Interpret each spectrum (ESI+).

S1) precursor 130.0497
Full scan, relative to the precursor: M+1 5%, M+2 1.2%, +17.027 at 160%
- 58.0657[4%]
- 68.0498[17%] C4H6N+ loss of CH2O3
- 69.0701[10%]
- 70.0293[4%] C3H4NO+ loss of C2H4O2
- 74.0240[57%] C2H4NO2+ loss of C3H4O
- 86.0604[20%] C4H8NO+ loss of CO2
- 86.0967[75%]
- 87.0555[21%]
- 88.0397[7%] C3H6NO2+ loss of C2H2O
- 90.0553[100%]
- 114.0658[3%]
- 116.0349[4%] C4H6NO3+ loss of CH2
Assignment: Composition C5H8NO3+; not identified further. Retention 12.2 min. Collision energy 53.

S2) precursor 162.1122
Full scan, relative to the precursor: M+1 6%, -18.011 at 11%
- 57.0341[12%] C3H5O+
- 58.0656[20%] C3H8N+
- 59.0735[11%]
- 60.0812[47%] C3H10N+
- 83.0127[2%] C4H3O2+ loss of C3H13NO
- 85.0287[24%] C4H5O2+ loss of C3H11NO
- 87.0515[2%]
- 102.0917[22%] C5H12NO+ loss of C2H4O2
- 103.0393[45%] C4H7O3+ loss of C3H9N
- 162.1130[100%] C7H16NO3+ (precursor)
Assignment: Composition C7H16NO3+; not identified further. Class: Organonitrogen compounds. Retention 12.1 min. Collision energy 53.

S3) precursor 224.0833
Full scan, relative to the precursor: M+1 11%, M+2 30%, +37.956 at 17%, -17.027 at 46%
- 56.9427[24%]
- 67.0545[4%]
- 72.9374[18%]
- 89.0389[12%] C7H5+
- 90.9480[5%]
- 99.0001[3%]
- 113.9638[12%]
- 115.0549[10%] C9H7+
- 116.0626[9%]
- 125.0157[100%] C7H6Cl+ loss of C5H9NO
- 128.0627[9%]
- 129.0703[5%] C10H9+ loss of C2H6ClNO
- 131.9753[4%]
- 141.0114[4%] C7H6ClO+ loss of C5H9N
- 151.0314[4%] C9H8Cl+ loss of C3H7NO
- 153.0713[5%]
- 159.9694[5%]
- 162.8219[3%]
- 163.0318[4%] C10H8Cl+ loss of C2H7NO
- 179.0628[10%] C11H12Cl+ loss of CH3NO
- 207.0579[19%] C12H12ClO+ loss of NH3
- 224.0851[6%] C12H15ClNO+ (precursor)
Assignment: Composition C12H15ClNO+; not identified further. Class: Benzene and substituted derivatives. Retention 12.1 min. Collision energy 53.

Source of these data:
Sample origin: Rattus norvegicus
Acquired on: Thermo Q Exactive Orbitrap
Material: serum
Health: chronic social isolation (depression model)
Treatment: vehicle (saline)
Time: 3 weeks treatment
This injection: chromatography: HILIC; SeQuant ZIC-HILIC (150 x 2.1mm,5um); group: Chronic social isolation
Title: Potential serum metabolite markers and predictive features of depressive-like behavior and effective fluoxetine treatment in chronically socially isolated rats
